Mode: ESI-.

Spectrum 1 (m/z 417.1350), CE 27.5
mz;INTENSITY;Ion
147.0813;0.9;C10H11O-
173.0604;0.8;C11H9O2-
191.0716;0.9;C11H11O3-
199.0766;2.0;C13H11O2-
217.0506;2.4;C12H9O4-
225.0549;0.9;
319.0618;0.9;C19H11O5- loss of C6H10O
334.0854;3.4;C20H14O5-•
343.0969;0.8;C22H15O4- loss of C3H6O2
347.0927;2.0;C21H15O5- loss of C4H6O
347.1300;0.9;C22H19O4- loss of C3H2O2
349.1454;2.5;
361.0696;1.7;
362.0804;2.2;C21H14O6-•
373.1461;5.5;C24H21O4- loss of CO2
401.1031;2.0;C24H17O6- loss of CH4
402.1100;2.5;C24H18O6-•
417.1349;100.0;C25H21O6- (precursor)
Result: Composition C25H21O6-; not identified further. Class: Isoflavonoids.

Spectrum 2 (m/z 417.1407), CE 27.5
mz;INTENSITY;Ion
59.0138;44.0;C2H3O2-
71.0138;31.2;C3H3O2-
73.0294;12.4;C3H5O2-
85.0295;4.1;C4H5O2-
89.0244;99.8;C3H5O3-
99.0088;100.0;C4H3O3-
101.0244;14.7;C4H5O3-
113.0244;38.0;C5H5O3-
131.0351;19.6;C5H7O4-
149.0453;50.8;C5H9O5-
161.0459;7.1;C6H9O5-
191.0558;27.3;C7H11O6-
205.0118;6.9;
219.0276;15.2;
233.0671;25.4;C9H13O7- loss of C9H12O4
293.0875;35.8;C11H17O9- loss of C7H8O2
311.0988;20.6;C11H19O10- loss of C7H6O
417.1410;11.4;C18H25O11- (precursor)
Result: Likely formula C18H26O11 ([M-H]-, ion C18H25O11-).
Structure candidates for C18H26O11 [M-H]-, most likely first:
  OCC1(O)COC(OCC2OC(OCc3ccc(O)cc3)C(O)C(O)C2O)C1O: 0.49
  OCC1(O)COC(OCC2OC(OCc3ccccc3O)C(O)C(O)C2O)C1O (in silico): 0.03
  something else: 0.48

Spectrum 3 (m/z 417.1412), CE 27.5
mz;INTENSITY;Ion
59.0139;100.0;C2H3O2-
113.0245;2.4;
Result: Composition C18H25O11-; not identified further.

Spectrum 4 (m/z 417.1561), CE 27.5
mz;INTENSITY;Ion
59.0138;4.9;C2H3O2-
139.0398;3.8;
176.0477;3.3;
181.0506;3.3;
191.0352;7.3;C10H7O4-
203.0349;4.2;C11H7O4-
205.0509;9.8;C11H9O4-
218.0586;4.5;
219.0663;6.5;C12H11O4- loss of C10H14O4
220.0374;7.8;
221.0455;26.2;C11H9O5- loss of C11H16O3
235.0612;100.0;C12H11O5- loss of C10H14O3
236.0689;3.4;
249.0766;9.1;C13H13O5- loss of C9H12O3
372.1215;3.2;
387.1474;4.0;
402.1315;3.9;
417.1563;97.1;C22H25O8- (precursor)
Result: Likely formula C22H26O8 ([M-H]-, ion C22H25O8-).

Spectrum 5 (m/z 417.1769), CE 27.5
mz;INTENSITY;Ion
59.0138;100.0;C2H3O2-
71.0137;36.8;C3H3O2-
85.0295;9.6;C4H5O2-
89.0243;54.1;C3H5O3-
101.0244;30.2;C4H5O3-
113.0241;16.4;C5H5O3-
119.0352;17.3;C4H7O4-
179.0345;2.0;
179.0559;9.3;C6H11O6-
194.0957;2.1;
222.0889;3.0;
237.1126;8.2;C13H17O4- loss of C6H12O6
417.1777;48.1;C19H29O10- (precursor)
Result: Composition C19H29O10-; not identified further.

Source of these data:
Organism listed for the study: Coptis chinensis
Acquired on: Q Exactive
Project: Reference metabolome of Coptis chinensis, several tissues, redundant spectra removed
